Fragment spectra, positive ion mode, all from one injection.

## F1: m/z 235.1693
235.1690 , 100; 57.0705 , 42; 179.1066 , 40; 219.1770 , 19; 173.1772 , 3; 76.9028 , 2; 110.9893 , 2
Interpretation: Ion C15H23O2+, likely [M+H]+ of C15H22O2; structure open. Eluted at 5.7 min.
Structure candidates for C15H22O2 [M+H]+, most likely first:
3,5-Ditert-butyl-4-hydroxybenzaldehyde, CC(C)(C)c1cc(C=O)cc(C(C)(C)C)c1O (46%)
3,5-Di-tert-butylsalicylaldehyde, CC(C)(C)c1cc(C=O)c(O)c(C(C)(C)C)c1 (4%)
none of these (50%)
Peak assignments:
57.0705 C4H9+
179.1066 C11H15O2+ (loss of C4H8)
235.1690 C15H23O2+ (precursor)

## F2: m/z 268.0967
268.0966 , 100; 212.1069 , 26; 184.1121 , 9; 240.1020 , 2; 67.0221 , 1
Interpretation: The ion is C16H14NO3+. Eluted at 4.9 min.
Peak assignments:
184.1121 C13H14N+ (loss of C3O3)
212.1069 C14H14NO+ (loss of C2O2)
240.1020 C15H14NO2+ (loss of CO)
268.0966 C16H14NO3+ (precursor)

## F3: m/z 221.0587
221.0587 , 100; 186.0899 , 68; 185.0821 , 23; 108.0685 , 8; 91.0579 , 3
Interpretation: Ion C10H10ClN4+, likely [M+H]+ of C10H9ClN4; structure open. Eluted at 2.3 min.
Structure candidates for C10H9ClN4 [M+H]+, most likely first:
4-N-(6-chloropyridazin-3-yl)benzene-1,4-diamine, Nc1ccc(Nc2ccc(Cl)nn2)cc1 (29%)
4-N-(5-chloropyrimidin-2-yl)benzene-1,4-diamine, Nc1ccc(Nc2ncc(Cl)cn2)cc1 (4%)
Nc1ccc(Nc2nccc(Cl)n2)cc1 (in silico) (3%)
none of these (64%)
Peak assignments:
108.0685 C6H8N2+•
185.0821 C10H9N4+ (loss of HCl)
186.0899 C10H10N4+•
221.0587 C10H10ClN4+ (precursor)

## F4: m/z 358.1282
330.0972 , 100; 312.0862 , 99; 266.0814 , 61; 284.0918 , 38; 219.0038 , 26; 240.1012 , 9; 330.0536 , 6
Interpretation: Ion C19H20NO6+, likely [M+H]+ of C19H19NO6; structure open. Eluted at 3.9 min.
Structure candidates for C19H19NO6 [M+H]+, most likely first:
CCOC(=O)c1cn2c(cc1=O)-c1cc3c(cc1CC2)OCC(O)CO3 (10%)
none of these (90%)
Peak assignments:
240.1012 C15H14NO2+
266.0814 C16H12NO3+ (loss of C3H8O3)
284.0918 C16H14NO4+ (loss of C3H6O2)
312.0862 C17H14NO5+ (loss of C2H6O)
330.0972 C17H16NO6+ (loss of C2H4)

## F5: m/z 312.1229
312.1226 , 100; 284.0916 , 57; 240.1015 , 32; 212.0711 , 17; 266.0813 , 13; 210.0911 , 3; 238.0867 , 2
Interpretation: The ion is C18H18NO4+. Eluted at 3.9 min.
Peak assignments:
210.0911 C14H12NO+
212.0711 C13H10NO2+
238.0867 C15H12NO2+ (loss of C3H6O2)
240.1015 C15H14NO2+ (loss of C3H4O2)
266.0813 C16H12NO3+ (loss of C2H6O)
284.0916 C16H14NO4+ (loss of C2H4)
312.1226 C18H18NO4+ (precursor)

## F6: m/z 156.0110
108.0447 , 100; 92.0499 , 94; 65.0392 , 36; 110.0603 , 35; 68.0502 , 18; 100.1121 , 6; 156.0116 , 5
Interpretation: The ion is C6H6NO2S+. Eluted at 2.3 min.
Peak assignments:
65.0392 C5H5+ (loss of CHNO2S)
68.0502 C4H6N+ (loss of C2O2S)
92.0499 C6H6N+ (loss of O2S)
108.0447 C6H6NO+ (loss of OS)
156.0116 C6H6NO2S+ (precursor)

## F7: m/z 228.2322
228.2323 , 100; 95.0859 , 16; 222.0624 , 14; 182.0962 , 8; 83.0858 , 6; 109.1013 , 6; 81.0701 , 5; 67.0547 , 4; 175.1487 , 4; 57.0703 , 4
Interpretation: The ion is C14H30NO+. Eluted at 4.3 min.
Peak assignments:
57.0703 C4H9+
67.0547 C5H7+
81.0701 C6H9+
83.0858 C6H11+
95.0859 C7H11+
109.1013 C8H13+
228.2323 C14H30NO+ (precursor)

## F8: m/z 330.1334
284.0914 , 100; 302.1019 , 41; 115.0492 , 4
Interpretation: Ion C18H20NO5+, likely [M+H]+ of C18H19NO5; structure open. Eluted at 3.7 min.
Structure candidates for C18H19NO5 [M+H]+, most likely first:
ethyl 3-[(3,5-dimethoxybenzoyl)amino]benzoate, CCOC(=O)c1cccc(NC(=O)c2cc(OC)cc(OC)c2)c1 (12%)
none of these (88%)
Peak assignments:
284.0914 C16H14NO4+ (loss of C2H6O)
302.1019 C16H16NO5+ (loss of C2H4)

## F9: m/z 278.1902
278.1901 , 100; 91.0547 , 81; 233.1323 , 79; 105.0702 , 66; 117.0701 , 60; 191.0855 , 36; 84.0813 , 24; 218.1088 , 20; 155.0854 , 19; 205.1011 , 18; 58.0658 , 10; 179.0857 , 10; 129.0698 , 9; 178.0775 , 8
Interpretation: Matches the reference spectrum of Amitriptyline. Formula C20H23N, ion [M+H]+, structure CN(C)CCC=C1c2ccccc2CCc2ccccc21. Eluted at 3.5 min.
Peak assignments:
58.0658 C3H8N+ dimethyliminium
84.0813 C5H10N+
91.0547 C7H7+ benzyl/tropylium
105.0702 C8H9+
117.0701 C9H9+
129.0698 C10H9+
155.0854 C12H11+
179.0857 C14H11+ (loss of C6H13N)
191.0855 C15H11+ (loss of C5H13N)
205.1011 C16H13+ (piece *C=C1c2ccccc2CCc2ccccc21)
218.1088 C17H14+•
233.1323 C18H17+ (loss of C2H7N)
278.1901 C20H24N+ (precursor)

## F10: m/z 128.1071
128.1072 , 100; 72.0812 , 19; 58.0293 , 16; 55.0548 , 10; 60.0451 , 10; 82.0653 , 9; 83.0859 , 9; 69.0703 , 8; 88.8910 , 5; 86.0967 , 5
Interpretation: The ion is C7H14NO+. Eluted at 3.2 min.
Peak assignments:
55.0548 C4H7+ (loss of C3H7NO)
58.0293 C2H4NO+ (loss of C5H10)
60.0451 C2H6NO+ (loss of C5H8)
69.0703 C5H9+ (loss of C2H5NO)
72.0812 C4H10N+ (loss of C3H4O)
82.0653 C5H8N+ (loss of C2H6O)
83.0859 C6H11+ (loss of CH3NO)
86.0967 C5H12N+ (loss of C2H2O)
128.1072 C7H14NO+ (precursor)

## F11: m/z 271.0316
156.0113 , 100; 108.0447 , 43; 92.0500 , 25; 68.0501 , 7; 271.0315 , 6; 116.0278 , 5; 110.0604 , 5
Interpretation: sulfamethizole, C9H10N4O2S2, [M+H]+, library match (level 2). SMILES Cc1nnc(NS(=O)(=O)c2ccc(N)cc2)s1. Eluted at 0.3 min.
Peak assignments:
68.0501 C4H6N+
92.0500 C6H6N+ (piece *c1ccc(N)cc1)
108.0447 C6H6NO+
110.0604 C6H8NO+
116.0278 C3H6N3S+
156.0113 C6H6NO2S+ (piece *S(=O)(=O)c1ccc(N)cc1)
271.0315 C9H11N4O2S2+ (precursor)

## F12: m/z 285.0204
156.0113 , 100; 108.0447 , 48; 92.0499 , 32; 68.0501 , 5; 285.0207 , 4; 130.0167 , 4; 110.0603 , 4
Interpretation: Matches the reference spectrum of Sulfachloropyridazine. Formula C10H9ClN4O2S, ion [M+H]+, structure Nc1ccc(S(=O)(=O)Nc2ccc(Cl)nn2)cc1. Eluted at 2.3 min.
Peak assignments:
68.0501 C4H6N+
92.0499 C6H6N+ (piece *c1ccc(N)cc1)
108.0447 C6H6NO+
110.0603 C6H8NO+
130.0167 C4H5ClN3+ (piece *Nc1ccc(Cl)nn1)
156.0113 C6H6NO2S+ (piece *S(=O)(=O)c1ccc(N)cc1)
285.0207 C10H10ClN4O2S+ (precursor)

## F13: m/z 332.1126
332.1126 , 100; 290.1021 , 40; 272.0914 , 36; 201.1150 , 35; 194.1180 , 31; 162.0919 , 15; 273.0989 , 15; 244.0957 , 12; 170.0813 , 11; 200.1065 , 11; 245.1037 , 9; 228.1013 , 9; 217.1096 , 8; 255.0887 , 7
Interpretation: Tentative composition C17H18NO6+. Eluted at 2.8 min.
Peak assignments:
162.0919 C10H12NO+
170.0813 C8H12NO3+
200.1065 C13H14NO+
201.1150 C13H15NO+•
217.1096 C13H15NO2+•
228.1013 C14H14NO2+
255.0887 C15H13NO3+•
272.0914 C15H14NO4+ (loss of C2H4O2)
273.0989 C15H15NO4+•
290.1021 C15H16NO5+ (loss of C2H2O)
332.1126 C17H18NO6+ (precursor)

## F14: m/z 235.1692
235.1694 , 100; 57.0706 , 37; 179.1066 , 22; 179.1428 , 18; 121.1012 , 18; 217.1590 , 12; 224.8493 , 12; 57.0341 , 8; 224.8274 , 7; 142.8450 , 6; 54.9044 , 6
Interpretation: Ion C15H23O2+, likely [M+H]+ of C15H22O2; structure open. Eluted at 4.9 min.
Peak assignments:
57.0341 C3H5O+
57.0706 C4H9+
121.1012 C9H13+
179.1066 C11H15O2+ (loss of C4H8)
179.1428 C12H19O+ (loss of C3H4O)
217.1590 C15H21O+ (loss of H2O)
235.1694 C15H23O2+ (precursor)

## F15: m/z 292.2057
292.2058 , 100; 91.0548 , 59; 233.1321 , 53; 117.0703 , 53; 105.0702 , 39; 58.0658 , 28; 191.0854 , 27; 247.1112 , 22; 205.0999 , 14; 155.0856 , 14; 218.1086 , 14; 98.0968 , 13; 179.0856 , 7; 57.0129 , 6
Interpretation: Ion C21H26N+, likely [M+H]+ of C21H25N; structure open. Class: Dibenzocycloheptenes. Eluted at 3.7 min.
Structure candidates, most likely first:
CCN(C)CCC=C1c2ccccc2CCc2ccccc21 as [M+H]+ (44%)
CC(C)NCCC=C1c2ccccc2CCc2ccccc21 as [M+H]+ (17%)
C[N+](C)(C)CCC=C1c2ccccc2CCc2ccccc21 as [M]+ (6%)
none of these (33%)
Peak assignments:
58.0658 C3H8N+
91.0548 C7H7+
98.0968 C6H12N+
105.0702 C8H9+
117.0703 C9H9+
155.0856 C12H11+
179.0856 C14H11+
191.0854 C15H11+
218.1086 C17H14+•
233.1321 C18H17+ (loss of C3H9N)
292.2058 C21H26N+ (precursor)

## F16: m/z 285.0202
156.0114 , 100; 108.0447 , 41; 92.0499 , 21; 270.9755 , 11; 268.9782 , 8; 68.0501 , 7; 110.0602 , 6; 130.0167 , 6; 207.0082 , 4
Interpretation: [M+H]+, C10H9ClN4O2S, Nc1ccc(S(=O)(=O)Nc2ccc(Cl)nn2)cc1, Sulfachloropyridazine [level 2]. Eluted at 0.4 min.
Peak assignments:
68.0501 C4H6N+
92.0499 C6H6N+ (piece *c1ccc(N)cc1)
108.0447 C6H6NO+
110.0602 C6H8NO+
130.0167 C4H5ClN3+ (piece *Nc1ccc(Cl)nn1)
156.0114 C6H6NO2S+ (piece *S(=O)(=O)c1ccc(N)cc1)

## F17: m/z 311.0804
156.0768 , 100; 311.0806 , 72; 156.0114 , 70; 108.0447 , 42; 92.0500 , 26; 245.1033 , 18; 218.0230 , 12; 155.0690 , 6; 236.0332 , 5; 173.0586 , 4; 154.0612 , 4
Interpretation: Neutral formula C12H14N4O4S ([M+H]+); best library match Sulfadimethoxine, SMILES COc1cc(NS(=O)(=O)c2ccc(N)cc2)nc(OC)n1. Alternative with the same formula: Sulfadoxine (COc1ncnc(NS(=O)(=O)c2ccc(N)cc2)c1OC). Eluted at 3.2 min.
Peak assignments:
92.0500 C6H6N+
108.0447 C6H6NO+
154.0612 C6H8N3O2+
156.0114 C6H6NO2S+
156.0768 C6H10N3O2+
218.0230 C6H8N3O4S+ (loss of C6H7N)
245.1033 C12H13N4O2+ (loss of H2O2S)
311.0806 C12H15N4O4S+ (precursor)

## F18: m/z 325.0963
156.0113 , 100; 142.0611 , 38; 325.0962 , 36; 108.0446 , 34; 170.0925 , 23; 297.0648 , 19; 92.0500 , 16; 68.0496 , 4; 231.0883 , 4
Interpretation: Ion C13H17N4O4S+, likely [M+H]+ of C13H16N4O4S; structure open. Eluted at 3.8 min.
Structure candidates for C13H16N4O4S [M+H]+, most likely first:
CCOc1nc(NS(=O)(=O)c2ccc(N)cc2)cc(OC)n1 (in silico) (9%)
CCOc1cc(NS(=O)(=O)c2ccc(N)cc2)nc(OC)n1 (in silico) (5%)
CCOc1cc(OC)nc(NS(=O)(=O)c2ccc(N)cc2)n1 (in silico) (3%)
none of these (83%)
Peak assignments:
68.0496 C4H6N+
92.0500 C6H6N+
108.0446 C6H6NO+
142.0611 C5H8N3O2+
156.0113 C6H6NO2S+
170.0925 C7H12N3O2+
231.0883 C11H11N4O2+ (loss of C2H6O2S)
297.0648 C11H13N4O4S+ (loss of C2H4)
325.0962 C13H17N4O4S+ (precursor)

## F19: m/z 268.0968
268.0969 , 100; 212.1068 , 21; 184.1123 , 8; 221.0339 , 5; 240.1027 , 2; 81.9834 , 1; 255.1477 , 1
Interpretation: The ion is C16H14NO3+. Eluted at 3.0 min.
Structure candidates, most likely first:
Coumarin 343, O=C(O)c1cc2cc3c4c(c2oc1=O)CCCN4CCC3 as [M+H-H2O]+ (30%)
Cc1cc(=O)oc2c1c(=O)n1c3c(cccc23)CCC1 as [M+H]+ (4%)
none of these (66%)
Peak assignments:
184.1123 C13H14N+ (loss of C3O3)
212.1068 C14H14NO+ (loss of C2O2)
240.1027 C15H14NO2+ (loss of CO)
268.0969 C16H14NO3+ (precursor)

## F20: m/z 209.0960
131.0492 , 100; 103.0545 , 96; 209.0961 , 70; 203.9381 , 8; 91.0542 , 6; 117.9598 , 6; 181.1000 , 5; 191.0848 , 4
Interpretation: Ion C15H13O+, likely [M+H]+ of C15H12O; structure open. Eluted at 5.4 min.
Structure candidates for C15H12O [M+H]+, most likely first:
Chalcone, O=C(C=Cc1ccccc1)c1ccccc1 (17%)
3,3-diphenylprop-1-en-1-one, O=C=CC(c1ccccc1)c1ccccc1 (8%)
none of these (75%)
Peak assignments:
91.0542 C7H7+
103.0545 C8H7+
131.0492 C9H7O+ (loss of C6H6)
191.0848 C15H11+ (loss of H2O)
209.0961 C15H13O+ (precursor)

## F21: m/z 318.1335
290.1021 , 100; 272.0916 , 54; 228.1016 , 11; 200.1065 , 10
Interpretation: Ion C17H20NO5+, likely [M+H]+ of C17H19NO5; structure open. Eluted at 3.8 min.
Peak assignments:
200.1065 C13H14NO+
228.1016 C14H14NO2+ (loss of C3H6O3)
272.0916 C15H14NO4+ (loss of C2H6O)
290.1021 C15H16NO5+ (loss of C2H4)

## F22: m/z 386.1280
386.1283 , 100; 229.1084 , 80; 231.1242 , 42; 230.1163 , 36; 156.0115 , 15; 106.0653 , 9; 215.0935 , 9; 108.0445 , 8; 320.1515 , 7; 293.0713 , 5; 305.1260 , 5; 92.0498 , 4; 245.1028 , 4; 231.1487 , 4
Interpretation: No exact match. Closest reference: Sulfapyrazole, Cc1cc(NS(=O)(=O)c2ccc(N)cc2)n(-c2ccccc2)n1 ([M+H]+ 329.1067), shifted by +57.0215 (+C2H3NO). Ion C18H20N5O3S+, neutral C18H19N5O3S. The link is tentative. Eluted at 4.8 min.
Peak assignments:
92.0498 C6H6N+
106.0653 C7H8N+
108.0445 C6H6NO+
156.0115 C6H6NO2S+
215.0935 C11H11N4O+
229.1084 C12H13N4O+
230.1163 C12H14N4O+•
231.1242 C12H15N4O+
293.0713 C12H13N4O3S+ (loss of C6H7N)
386.1283 C18H20N5O3S+ (precursor)

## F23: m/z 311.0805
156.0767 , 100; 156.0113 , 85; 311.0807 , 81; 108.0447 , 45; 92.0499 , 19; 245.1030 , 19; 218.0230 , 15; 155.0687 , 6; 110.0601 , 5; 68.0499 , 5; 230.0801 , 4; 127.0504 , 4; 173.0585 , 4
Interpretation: Sulfadimethoxine, C12H14N4O4S, [M+H]+, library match (level 2). SMILES COc1cc(NS(=O)(=O)c2ccc(N)cc2)nc(OC)n1 The spectrum does not separate it from Sulfadoxine (COc1ncnc(NS(=O)(=O)c2ccc(N)cc2)c1OC). Eluted at 0.4 min.
Peak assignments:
92.0499 C6H6N+
108.0447 C6H6NO+
110.0601 C6H8NO+
127.0504 C5H7N2O2+
156.0113 C6H6NO2S+
156.0767 C6H10N3O2+
218.0230 C6H8N3O4S+ (loss of C6H7N)
245.1030 C12H13N4O2+ (loss of H2O2S)
311.0807 C12H15N4O4S+ (precursor)

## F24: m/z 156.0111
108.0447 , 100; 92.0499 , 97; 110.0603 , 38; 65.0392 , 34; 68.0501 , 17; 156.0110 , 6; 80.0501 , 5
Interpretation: C6H7NO3S, seen as [M+H-H2O]+; assigned to Sulfanilic acid, Nc1ccc(S(=O)(=O)O)cc1. Class: Benzene and substituted derivatives. Eluted at 1.9 min.
Structure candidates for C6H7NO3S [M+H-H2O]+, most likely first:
Sulfanilic acid, Nc1ccc(S(=O)(=O)O)cc1 (99%)
none of these (1%)
Peak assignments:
65.0392 C5H5+ (loss of CHNO2S)
68.0501 C4H6N+ (loss of C2O2S)
80.0501 C5H6N+ (loss of CO2S)
92.0499 C6H6N+ (piece *c1ccc(N)cc1)
108.0447 C6H6NO+ (loss of OS)
156.0110 C6H6NO2S+ (precursor)

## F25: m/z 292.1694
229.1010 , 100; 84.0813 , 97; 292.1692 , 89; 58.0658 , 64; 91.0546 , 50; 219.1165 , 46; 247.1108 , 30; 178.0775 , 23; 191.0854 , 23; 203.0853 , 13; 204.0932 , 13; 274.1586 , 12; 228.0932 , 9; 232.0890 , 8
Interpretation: Ion C20H22NO+, likely [M+H]+ of C20H21NO; structure open. Class: Dibenzocycloheptenes. Eluted at 2.9 min.
Structure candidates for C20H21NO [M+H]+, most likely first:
CN(C)CCC=C1c2ccccc2C2OC2c2ccccc21 (24%)
CN(C)CCC=C1c2ccccc2CC(=O)c2ccccc21 (in silico) (14%)
none of these (62%)
Peak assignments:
58.0658 C3H8N+
84.0813 C5H10N+
91.0546 C7H7+
178.0775 C14H10+•
191.0854 C15H11+
203.0853 C16H11+ (loss of C4H11NO)
204.0932 C16H12+•
219.1165 C17H15+ (loss of C3H7NO)
229.1010 C18H13+ (loss of C2H9NO)
274.1586 C20H20N+ (loss of H2O)
292.1692 C20H22NO+ (precursor)

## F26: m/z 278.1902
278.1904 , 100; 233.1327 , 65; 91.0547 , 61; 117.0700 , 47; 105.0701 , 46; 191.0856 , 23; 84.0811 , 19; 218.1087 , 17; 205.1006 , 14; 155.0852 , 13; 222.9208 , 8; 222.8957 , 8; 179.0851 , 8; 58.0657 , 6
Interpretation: The ion is C20H24N+. Class: Dibenzocycloheptenes. Eluted at 2.2 min.
Peak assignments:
58.0657 C3H8N+
84.0811 C5H10N+
91.0547 C7H7+
105.0701 C8H9+
117.0700 C9H9+
155.0852 C12H11+
179.0851 C14H11+ (loss of C6H13N)
191.0856 C15H11+ (loss of C5H13N)
205.1006 C16H13+ (loss of C4H11N)
218.1087 C17H14+•
233.1327 C18H17+ (loss of C2H7N)
278.1904 C20H24N+ (precursor)

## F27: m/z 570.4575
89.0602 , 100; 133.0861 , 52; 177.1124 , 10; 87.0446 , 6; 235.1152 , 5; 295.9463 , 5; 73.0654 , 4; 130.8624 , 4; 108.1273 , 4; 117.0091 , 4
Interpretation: Ion C29H64NO9+, likely [M+NH4]+ of C29H60O9; structure open. Class: Organooxygen compounds. Eluted at 6.0 min.
Structure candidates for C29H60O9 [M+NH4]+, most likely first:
CCCCCCCCCCCC(C)OCCOCCOCCOCCOCCOCCOCCOCCO (26%)
CCCCCCCCCCCCCOCCOCCOCCOCCOCCOCCOCCOCCO (14%)
CCCCCCCCCCC(CC)OCCOCCOCCOCCOCCOCCOCCOCCO (in silico) (4%)
CCCCCCC(CCCCCC)OCCOCCOCCOCCOCCOCCOCCOCCO (in silico) (3%)
none of these (53%)
Peak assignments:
73.0654 C4H9O+
87.0446 C4H7O2+
89.0602 C4H9O2+
133.0861 C6H13O3+
177.1124 C8H17O4+

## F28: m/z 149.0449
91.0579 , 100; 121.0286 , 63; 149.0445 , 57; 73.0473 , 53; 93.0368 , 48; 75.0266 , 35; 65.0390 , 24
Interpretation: Unknown. Eluted at 4.5 min.

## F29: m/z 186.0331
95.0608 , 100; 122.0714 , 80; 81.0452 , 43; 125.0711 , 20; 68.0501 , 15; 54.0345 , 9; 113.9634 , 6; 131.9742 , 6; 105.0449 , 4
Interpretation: The ion is C6H8N3O2S+. Eluted at 1.6 min.
Peak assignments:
54.0345 C3H4N+
68.0501 C4H6N+
81.0452 C4H5N2+
95.0608 C5H7N2+ (loss of CHNO2S)
105.0449 C6H5N2+ (loss of H3NO2S)
122.0714 C6H8N3+ (loss of O2S)

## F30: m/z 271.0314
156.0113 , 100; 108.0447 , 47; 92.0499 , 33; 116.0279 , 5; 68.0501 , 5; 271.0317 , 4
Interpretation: Putatively sulfamethizole (C9H10N4O2S2, [M+H]+): S(=O)(=O)(Nc1nnc(C)s1)c1ccc(N)cc1. Eluted at 1.9 min.
Peak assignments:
68.0501 C4H6N+
92.0499 C6H6N+ (piece *c1ccc(N)cc1)
108.0447 C6H6NO+
116.0279 C3H6N3S+
156.0113 C6H6NO2S+ (piece *S(=O)(=O)c1ccc(N)cc1)
271.0317 C9H11N4O2S2+ (precursor)

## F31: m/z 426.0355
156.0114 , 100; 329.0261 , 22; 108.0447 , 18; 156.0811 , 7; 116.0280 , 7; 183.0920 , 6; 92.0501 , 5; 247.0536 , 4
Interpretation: Ion C15H16N5O4S3+, likely [M+H]+ of C15H15N5O4S3; structure open. Eluted at 3.5 min.
Structure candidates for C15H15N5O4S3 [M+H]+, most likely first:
Cc1nnc(NS(=O)(=O)c2ccc(NS(=O)(=O)c3ccc(N)cc3)cc2)s1 (in silico) (22%)
none of these (78%)
Peak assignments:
92.0501 C6H6N+
108.0447 C6H6NO+
116.0280 C3H6N3S+
156.0114 C6H6NO2S+
156.0811 C11H10N+
247.0536 C12H11N2O2S+

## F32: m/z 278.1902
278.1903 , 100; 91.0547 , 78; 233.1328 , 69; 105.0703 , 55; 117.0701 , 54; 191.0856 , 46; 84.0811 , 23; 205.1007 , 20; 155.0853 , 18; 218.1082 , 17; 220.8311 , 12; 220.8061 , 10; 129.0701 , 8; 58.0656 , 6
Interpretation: The ion is C20H24N+. Class: Dibenzocycloheptenes. Eluted at 4.5 min.
Peak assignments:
58.0656 C3H8N+
84.0811 C5H10N+
91.0547 C7H7+
105.0703 C8H9+
117.0701 C9H9+
129.0701 C10H9+
155.0853 C12H11+
191.0856 C15H11+ (loss of C5H13N)
205.1007 C16H13+ (loss of C4H11N)
233.1328 C18H17+ (loss of C2H7N)
278.1903 C20H24N+ (precursor)

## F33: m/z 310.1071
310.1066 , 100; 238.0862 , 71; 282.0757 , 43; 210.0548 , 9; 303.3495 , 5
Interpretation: The ion is C18H16NO4+. Eluted at 5.1 min.
Structure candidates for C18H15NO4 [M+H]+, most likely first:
ethyl 4-(1,3-dioxo-4H-isoquinolin-2-yl)benzoate, CCOC(=O)c1ccc(N2C(=O)Cc3ccccc3C2=O)cc1 (8%)
ethyl 2-(4-hydroxyphenyl)-4-oxoquinoline-1-carboxylate, CCOC(=O)n1c(-c2ccc(O)cc2)cc(=O)c2ccccc21 (3%)
ethyl N-(2-oxo-3-phenylchromen-7-yl)carbamate, CCOC(=O)Nc1ccc2cc(-c3ccccc3)c(=O)oc2c1 (3%)
none of these (86%)
Peak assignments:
210.0548 C13H8NO2+
238.0862 C15H12NO2+ (loss of C3H4O2)
282.0757 C16H12NO4+ (loss of C2H4)
310.1066 C18H16NO4+ (precursor)

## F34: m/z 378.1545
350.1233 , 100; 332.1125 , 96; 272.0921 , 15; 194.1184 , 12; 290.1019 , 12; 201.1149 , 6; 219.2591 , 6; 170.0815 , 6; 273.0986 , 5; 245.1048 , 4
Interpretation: Tentative composition C19H24NO7+. Eluted at 2.8 min.
Peak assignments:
170.0815 C8H12NO3+
194.1184 C11H16NO2+
272.0921 C15H14NO4+
290.1019 C15H16NO5+ (loss of C4H8O2)
332.1125 C17H18NO6+ (loss of C2H6O)
350.1233 C17H20NO7+ (loss of C2H4)

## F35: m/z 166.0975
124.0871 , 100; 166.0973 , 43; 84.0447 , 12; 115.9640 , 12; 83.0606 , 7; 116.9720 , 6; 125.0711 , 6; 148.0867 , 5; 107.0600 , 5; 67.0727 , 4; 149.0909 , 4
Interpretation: Ion C8H12N3O+, likely [M+H]+ of C8H11N3O; structure open. Eluted at 8.1 min.
Structure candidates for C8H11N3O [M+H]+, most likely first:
N-(4,6-dimethylpyrimidin-2-yl)acetamide, CC(=O)Nc1nc(C)cc(C)n1 (5%)
N-(2,5-dimethylpyrimidin-4-yl)acetamide, CC(=O)Nc1nc(C)ncc1C (in silico) (5%)
none of these (90%)
Peak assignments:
83.0606 C4H7N2+ (loss of C4H5NO)
84.0447 C4H6NO+ (loss of C4H6N2)
107.0600 C6H7N2+ (loss of C2H5NO)
124.0871 C6H10N3+ (loss of C2H2O)
125.0711 C6H9N2O+ (loss of C2H3N)
148.0867 C8H10N3+ (loss of H2O)
166.0973 C8H12N3O+ (precursor)

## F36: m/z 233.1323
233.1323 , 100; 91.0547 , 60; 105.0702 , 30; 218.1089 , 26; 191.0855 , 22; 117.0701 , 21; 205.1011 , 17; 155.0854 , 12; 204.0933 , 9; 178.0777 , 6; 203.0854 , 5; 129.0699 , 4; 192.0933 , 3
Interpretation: The ion is C18H17+. Eluted at 3.6 min.
Peak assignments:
91.0547 C7H7+
105.0702 C8H9+
117.0701 C9H9+
129.0699 C10H9+
155.0854 C12H11+ (loss of C6H6)
178.0777 C14H10+•
191.0855 C15H11+ (loss of C3H6)
203.0854 C16H11+ (loss of C2H6)
204.0933 C16H12+•
205.1011 C16H13+ (loss of C2H4)
218.1089 C17H14+•
233.1323 C18H17+ (precursor)

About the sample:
MS platform: Q Exactive HF
Study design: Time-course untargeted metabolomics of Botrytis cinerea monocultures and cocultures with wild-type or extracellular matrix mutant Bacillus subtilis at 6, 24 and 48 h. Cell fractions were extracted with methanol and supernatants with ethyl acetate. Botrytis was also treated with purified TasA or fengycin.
Run details: method: C18 LC-MS positive mode, Q Exactive HF, DDA; run type: pooled QC
Project: Botrytis-Bacillus - Interaction
